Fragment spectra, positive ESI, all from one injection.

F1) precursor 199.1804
55.0549=3, 72.0450=6 (C3H6NO+), 74.0969=100 (C4H12N+), 83.0861=7 (C6H11+), 100.0760=32 (C5H10NO+), 117.1022=2, 129.0699=8, 141.0695=2, 143.0854=3, 155.0855=2, 157.0648=2, 157.1008=3, 166.0775=1, 171.1161=2, 181.1011=7, 199.1801=23 (C11H23N2O+ precursor)
Which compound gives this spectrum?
Likely formula C11H22N2O ([M+H]+, ion C11H23N2O+). Class: Organic carbonic acids and derivatives. Confidence 0.94. RT = 4.5 min.
Chance of each structure for C11H22N2O [M+H]+: 0.20 3-cyclohexyl-1,1-diethylurea, CCN(CC)C(=O)NC1CCCCC1; 0.80 other

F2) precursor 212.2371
55.0548=54 (C4H7+), 57.0705=26 (C4H9+), 69.0705=95 (C5H9+), 71.0859=9 (C5H11+), 83.0860=65 (C6H11+), 89.8673=5, 97.1015=32 (C7H13+), 212.2370=100 (C14H30N+ precursor)
What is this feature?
Composition C14H30N+; not identified further. Confidence 1.00. RT = 4.5 min

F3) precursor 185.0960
57.0705=16, 74.0968=5, 115.0547=5 (C9H7+), 116.9720=4, 117.9798=4, 129.0697=45 (C10H9+), 143.0493=7 (C10H7O+), 143.0856=26 (C11H11+), 144.0568=58 (C10H8O+•), 157.0646=93 (C11H9O+), 157.1011=7 (C12H13+), 167.0855=24 (C13H11+), 170.0714=4, 185.0959=100 (C13H13O+ precursor)
What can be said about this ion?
Composition C13H13O+; not identified further. Class: Naphthalenes. Confidence 1.00. RT = 4.5 min

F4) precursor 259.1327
55.0184=19 (C3H3O+), 71.0496=72 (C4H7O+), 129.0696=16 (C10H9+), 131.0853=16 (C10H11+), 143.0856=18 (C11H11+), 153.0694=24 (C12H9+), 157.0647=19 (C11H9O+), 159.0800=17 (C11H11O+), 167.0854=47 (C13H11+), 171.0801=22 (C12H11O+), 181.0646=17 (C13H9O+), 181.1012=29 (C14H13+), 195.1166=100 (C15H15+), 199.1112=48 (C14H15O+), 213.1269=42 (C15H17O+), 223.1111=34 (C16H15O+), 241.1217=21 (C16H17O2+), 259.1324=45 (C16H19O3+ precursor)
Best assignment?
Composition C16H19O3+; not identified further. Confidence 0.99. RT = 4.6 min

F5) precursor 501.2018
71.0497=16 (C4H7O+), 105.0701=80 (C8H9+), 145.1013=19 (C11H13+), 169.1008=14 (C13H13+), 187.1116=15 (C13H15O+), 219.1364=28, 223.0503=14 (C13H7N2O2+), 249.0654=96 (C15H9N2O2+), 251.0806=40, 261.0655=17 (C16H9N2O2+), 267.0758=62 (C15H11N2O3+), 279.0757=42, 305.0912=14, 409.1909=16 (C27H25N2O2+), 419.1715=14, 437.1834=37 (C25H27NO6+•), 447.1694=100 (C26H25NO6+•), 465.1798=99
Annotation?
Composition C29H29N2O6+; not identified further. Confidence 0.93. RT = 4.6 min

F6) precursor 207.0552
165.1134=1, 179.0602=100 (C12H7N2+), 189.0378=3, 197.0707=18, 207.0546=17 (C13H7N2O+ precursor)
What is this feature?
phenazine-1-carboxylic acid, O=C(O)c1cccc2nc3ccccc3nc12; C13H8N2O2, [M+H-H2O]+. No standard was run. Confidence 0.96. RT = 4.6 min.
Chance of each structure for C13H8N2O2 [M+H-H2O]+: 0.96 phenazine-1-carboxylic acid, O=C(O)c1cccc2nc3ccccc3nc12; 0.04 other

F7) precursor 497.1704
129.0697=3, 155.0855=3, 157.0643=3, 185.0595=12 (C12H9O2+), 223.0500=100 (C13H7N2O2+), 241.0605=29 (C13H9N2O3+), 249.0658=19 (C15H9N2O2+), 267.0769=8 (C15H11N2O3+), 361.0954=4, 375.1109=4, 401.1280=3, 403.1076=3, 415.1425=3, 419.1372=4, 433.1541=3, 443.1381=3, 461.1523=7, 479.1597=9 (C29H23N2O5+)
Annotation?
Ion formula probably C29H25N2O6+. Confidence 0.51. RT = 4.6 min

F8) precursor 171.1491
55.0549=10 (C4H7+), 69.0704=1, 72.0450=87 (C3H6NO+), 83.0860=25 (C6H11+), 89.0714=100 (C3H9N2O+), 91.0546=1, 100.1122=2, 113.1073=2, 115.0540=1, 128.0622=5, 129.0700=13, 142.1467=5, 143.0857=12, 148.9769=1, 153.0701=5, 171.1491=89 (C9H19N2O+ precursor)
Identity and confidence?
Likely formula C9H18N2O ([M+H]+, ion C9H19N2O+). Confidence 0.91. RT = 4.6 min.
Chance of each structure for C9H18N2O [M+H]+: 0.49 3-Cyclohexyl-1,1-dimethylurea, CN(C)C(=O)NC1CCCCC1; 0.51 other

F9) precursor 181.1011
56.9654=1, 97.0652=1, 111.0810=1, 141.0697=3 (C11H9+), 153.0698=6 (C12H9+), 153.1265=1, 153.1389=1, 165.0699=11 (C13H9+), 166.0776=46 (C13H10+•), 179.0851=2, 181.1010=100 (C14H13+ precursor)
Best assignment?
Composition C14H13+; not identified further. Confidence 1.00. RT = 4.6 min

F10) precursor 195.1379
57.0706=3, 67.0548=5 (C5H7+), 69.0341=19 (C4H5O+), 79.0547=3, 81.0702=4, 83.0498=3, 93.0702=5 (C7H9+), 95.0496=3, 97.0287=100 (C5H5O2+), 97.0651=3, 107.0854=3, 109.1017=4, 111.0442=5 (C6H7O2+), 133.1010=3, 153.0699=2, 153.1275=2, 167.0848=4, 195.1383=4 (C12H19O2+ precursor)
Annotation?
Composition C12H19O2+; not identified further. Confidence 0.99. RT = 4.7 min

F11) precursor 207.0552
115.9644=1, 165.1140=1, 178.0780=1, 179.0602=100 (C12H7N2+), 189.0377=1, 197.0507=1, 197.0709=21, 207.0548=18 (C13H7N2O+ precursor)
Which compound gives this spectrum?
phenazine-1-carboxylic acid, O=C(O)c1cccc2nc3ccccc3nc12; C13H8N2O2, [M+H-H2O]+. No standard was run. Confidence 0.96. RT = 4.7 min.
Chance of each structure for C13H8N2O2 [M+H-H2O]+: 0.96 phenazine-1-carboxylic acid, O=C(O)c1cccc2nc3ccccc3nc12; 0.04 other

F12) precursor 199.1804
55.0549=3, 69.0705=1, 72.0449=7 (C3H6NO+), 74.0970=100 (C4H12N+), 83.0859=6 (C6H11+), 100.0760=28 (C5H10NO+), 117.1023=2, 129.0700=3, 143.0860=4, 157.1009=1, 166.0786=1, 171.1175=2, 181.1010=4, 199.1801=21 (C11H23N2O+ precursor)
What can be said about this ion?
Likely formula C11H22N2O ([M+H]+, ion C11H23N2O+). Confidence 0.96. RT = 4.7 min.
Chance of each structure for C11H22N2O [M+H]+: 0.20 3-cyclohexyl-1,1-diethylurea, CCN(CC)C(=O)NC1CCCCC1; 0.80 other

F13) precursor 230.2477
57.0705=100 (C4H9+), 69.0704=3, 71.0861=64 (C5H11+), 85.1017=40 (C6H13+), 152.0453=2, 186.0012=2, 230.2477=52 (C14H32NO+ precursor)
Best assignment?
Composition C14H32NO+; not identified further. Confidence 1.00. RT = 4.7 min

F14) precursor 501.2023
71.0496=14 (C4H7O+), 105.0702=54 (C8H9+), 143.0853=14 (C11H11+), 169.1014=15 (C13H13+), 187.1119=10 (C13H15O+), 223.0862=12 (C14H11N2O+), 249.0654=77 (C15H9N2O2+), 251.0805=13, 261.0648=16, 267.0753=33, 279.0762=36 (C16H11N2O3+), 291.0759=25 (C17H11N2O3+), 419.1765=22 (C28H23N2O2+), 437.1863=27 (C28H25N2O3+), 439.2005=14, 447.1700=100 (C29H23N2O3+), 465.1804=91 (C29H25N2O4+), 483.1888=13
Best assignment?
Composition C29H29N2O6+; not identified further. Confidence 0.93. RT = 4.7 min

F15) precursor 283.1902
55.0185=6 (C3H3O+), 57.0706=19 (C4H9+), 69.0706=6 (C5H9+), 83.0859=7 (C6H11+), 97.0649=8 (C6H9O+), 111.0445=7 (C6H7O2+), 125.0598=35 (C7H9O2+), 125.0962=17 (C8H13O+), 127.0754=6 (C7H11O2+), 153.0909=12 (C9H13O2+), 167.1066=12 (C10H15O2+), 181.1222=12 (C11H17O2+), 209.1896=12 (C14H25O+), 218.8090=7, 237.1846=100 (C15H25O2+), 265.0604=8, 265.1794=98 (C16H25O3+), 268.9742=6
What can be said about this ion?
Likely formula C16H26O4 ([M+H]+, ion C16H27O4+). Confidence 0.94. RT = 4.8 min

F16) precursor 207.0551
115.9645=2, 165.1132=1, 179.0601=100 (C12H7N2+), 179.0880=1, 189.0372=1, 197.0706=20, 207.0549=16 (C13H7N2O+ precursor)
Best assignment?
phenazine-1-carboxylic acid, O=C(O)c1cccc2nc3ccccc3nc12; C13H8N2O2, [M+H-H2O]+. No standard was run. Confidence 0.96. RT = 4.8 min.
Chance of each structure for C13H8N2O2 [M+H-H2O]+: 0.96 phenazine-1-carboxylic acid, O=C(O)c1cccc2nc3ccccc3nc12; 0.04 other

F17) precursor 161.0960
61.0870=4, 74.0970=6, 88.0218=13, 91.0545=14 (C7H7+), 105.0699=17 (C8H9+), 116.0530=8, 117.0700=33 (C9H9+), 119.0488=7 (C8H7O+), 119.0852=24 (C9H11+), 128.0618=18 (C10H8+•), 131.0851=5 (C10H11+), 133.0648=100 (C9H9O+), 133.1008=14 (C10H13+), 143.0855=57 (C11H11+), 161.0958=95 (C11H13O+ precursor)
What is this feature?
Composition C11H13O+; not identified further. Confidence 1.00. RT = 4.8 min

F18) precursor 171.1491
55.0549=10 (C4H7+), 72.0449=96 (C3H6NO+), 83.0860=23 (C6H11+), 89.0713=100 (C3H9N2O+), 100.1124=2, 113.1074=2, 128.0626=1, 129.0699=3, 142.1465=6, 143.0853=3, 148.9773=1, 171.1490=90 (C9H19N2O+ precursor)
Annotation?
Likely formula C9H18N2O ([M+H]+, ion C9H19N2O+). Confidence 0.90. RT = 4.8 min.
Chance of each structure for C9H18N2O [M+H]+: 0.28 3-Cyclohexyl-1,1-dimethylurea, CN(C)C(=O)NC1CCCCC1; 0.72 other

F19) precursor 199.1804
55.0548=3, 69.0703=2, 72.0450=5 (C3H6NO+), 74.0969=100 (C4H12N+), 81.0696=1, 83.0860=8 (C6H11+), 97.1009=1, 100.0760=30 (C5H10NO+), 117.1023=2, 129.0694=3, 143.0851=3, 157.1010=1, 181.1006=2, 199.1802=24 (C11H23N2O+ precursor)
Best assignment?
Likely formula C11H22N2O ([M+H]+, ion C11H23N2O+). Confidence 0.96. RT = 4.8 min.
Chance of each structure for C11H22N2O [M+H]+: 0.20 3-cyclohexyl-1,1-diethylurea, CCN(CC)C(=O)NC1CCCCC1; 0.80 other

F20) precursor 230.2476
55.0547=5 (C4H7+), 57.0705=100 (C4H9+), 69.0704=3, 71.0861=69 (C5H11+), 83.0858=3, 85.1016=39 (C6H13+), 162.2001=3, 230.2477=61 (C14H32NO+ precursor)
Best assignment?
Composition C14H32NO+; not identified further. Confidence 1.00. RT = 4.8 min

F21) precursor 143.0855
50.9594=2, 84.0494=2, 85.0760=4, 87.0997=3, 114.1150=14, 115.0544=4, 120.0242=3, 128.0621=100 (C10H8+•), 141.0696=4, 143.0855=58 (C11H11+ precursor)
Identity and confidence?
Composition C11H11+; not identified further. Confidence 0.97. RT = 4.8 min

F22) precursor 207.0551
107.0856=5, 115.9643=1, 133.0649=1, 135.0807=3, 179.0602=100 (C12H7N2+), 197.0708=21, 197.0912=1, 207.0547=18 (C13H7N2O+ precursor)
Identity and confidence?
phenazine-1-carboxylic acid, O=C(O)c1cccc2nc3ccccc3nc12; C13H8N2O2, [M+H-H2O]+. No standard was run. Confidence 0.96. RT = 4.9 min.
Chance of each structure for C13H8N2O2 [M+H-H2O]+: 0.96 phenazine-1-carboxylic acid, O=C(O)c1cccc2nc3ccccc3nc12; 0.04 other

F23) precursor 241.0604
71.0496=1, 141.0692=1, 153.0698=1, 155.0848=1, 165.0703=1, 166.0774=1, 167.0609=1, 167.0856=1, 171.1181=1, 179.0600=5 (C12H7N2+), 179.0859=1, 181.1010=13, 195.0558=2 (C12H7N2O+), 195.1170=3, 199.1116=1, 223.0499=43 (C13H7N2O2+), 241.0604=100 (C13H9N2O3+ precursor)
What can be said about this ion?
Likely formula C13H8N2O3 ([M+H]+, ion C13H9N2O3+). Class: Diazanaphthalenes. Confidence 0.98. RT = 4.9 min.
Chance of each structure for C13H8N2O3 [M+H]+: 0.10 2-Hydroxyphenanzine-1-Carboxylic acid, O=C(O)c1c2[nH]c3ccccc3nc-2ccc1=O; 0.10 6-hydroxyphenazine-1-carboxylic acid, O=C(O)c1cccc2nc3c(O)cccc3nc12; 0.07 1,4-DPCA, O=C(O)c1c[nH]c2c(ccc3cccnc32)c1=O; 0.73 other

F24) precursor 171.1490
55.0549=8 (C4H7+), 72.0449=89 (C3H6NO+), 83.0860=24 (C6H11+), 89.0713=100 (C3H9N2O+), 100.1121=2, 113.1072=2, 129.0701=2, 142.1464=3, 143.0858=2, 171.1490=91 (C9H19N2O+ precursor)
Identity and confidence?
Likely formula C9H18N2O ([M+H]+, ion C9H19N2O+). Confidence 0.90. RT = 4.9 min.
Chance of each structure for C9H18N2O [M+H]+: 0.28 3-Cyclohexyl-1,1-dimethylurea, CN(C)C(=O)NC1CCCCC1; 0.72 other

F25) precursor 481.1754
117.0700=8 (C9H9+), 131.0857=6 (C10H11+), 155.0850=12 (C12H11+), 167.0854=8 (C13H11+), 193.0767=6 (C13H9N2+), 223.0502=7 (C13H7N2O2+), 241.0604=10 (C13H9N2O3+), 249.0656=100 (C15H9N2O2+), 251.0811=22 (C15H11N2O2+), 263.0809=8 (C16H11N2O2+), 267.0762=47 (C15H11N2O3+), 317.0915=8 (C19H13N2O3+), 417.1616=16, 419.1759=10 (C28H23N2O2+), 435.1701=13 (C28H23N2O3+), 445.1549=9 (C29H21N2O3+), 463.1648=93 (C29H23N2O4+), 481.1751=20 (C29H25N2O5+ precursor)
What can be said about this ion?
Composition C29H25N2O5+; not identified further. Confidence 0.90. RT = 4.9 min

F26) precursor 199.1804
55.0549=2, 69.0704=1, 72.0449=7 (C3H6NO+), 74.0969=100 (C4H12N+), 83.0859=7 (C6H11+), 100.0760=29 (C5H10NO+), 117.1026=2, 129.0697=2, 143.0851=2, 181.1001=1, 199.1804=22 (C11H23N2O+ precursor)
Which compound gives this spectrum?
Likely formula C11H22N2O ([M+H]+, ion C11H23N2O+). Class: Organic carbonic acids and derivatives. Confidence 0.96. RT = 4.9 min.
Chance of each structure for C11H22N2O [M+H]+: 0.20 3-cyclohexyl-1,1-diethylurea, CCN(CC)C(=O)NC1CCCCC1; 0.80 other

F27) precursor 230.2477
57.0705=100 (C4H9+), 71.0861=78 (C5H11+), 79.9226=4, 85.1016=34 (C6H13+), 158.0598=4, 230.2478=55 (C14H32NO+ precursor)
Which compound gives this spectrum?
Composition C14H32NO+; not identified further. Confidence 1.00. RT = 4.9 min

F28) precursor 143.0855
72.0812=5, 85.0761=5, 87.1001=8, 97.0645=4, 114.1158=20, 115.0541=6 (C9H7+), 128.0621=100 (C10H8+•), 143.0854=55 (C11H11+ precursor)
Best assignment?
Composition C11H11+; not identified further. Possibly formed in the source. Confidence 0.94. RT = 4.9 min

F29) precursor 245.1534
69.0705=29 (C5H9+), 70.0657=4, 71.0498=3, 73.0653=6 (C4H9O+), 79.0548=3, 97.0651=5 (C6H9O+), 120.0808=4, 128.0621=2, 131.0855=11 (C10H11+), 143.0855=100 (C11H11+), 145.1010=11 (C11H13+), 167.0856=2, 181.1009=2, 183.1170=2, 199.1476=2, 209.1323=13 (C16H17+), 227.1428=9 (C16H19O+), 245.1532=11 (C16H21O2+ precursor)
Best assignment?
Composition C16H21O2+; not identified further. Confidence 0.99. RT = 4.9 min

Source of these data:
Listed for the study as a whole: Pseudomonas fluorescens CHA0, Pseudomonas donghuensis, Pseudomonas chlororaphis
MS platform: Q Exactive HF
Preparation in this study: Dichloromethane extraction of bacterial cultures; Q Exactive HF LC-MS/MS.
Extract: dichloromethane
Dataset: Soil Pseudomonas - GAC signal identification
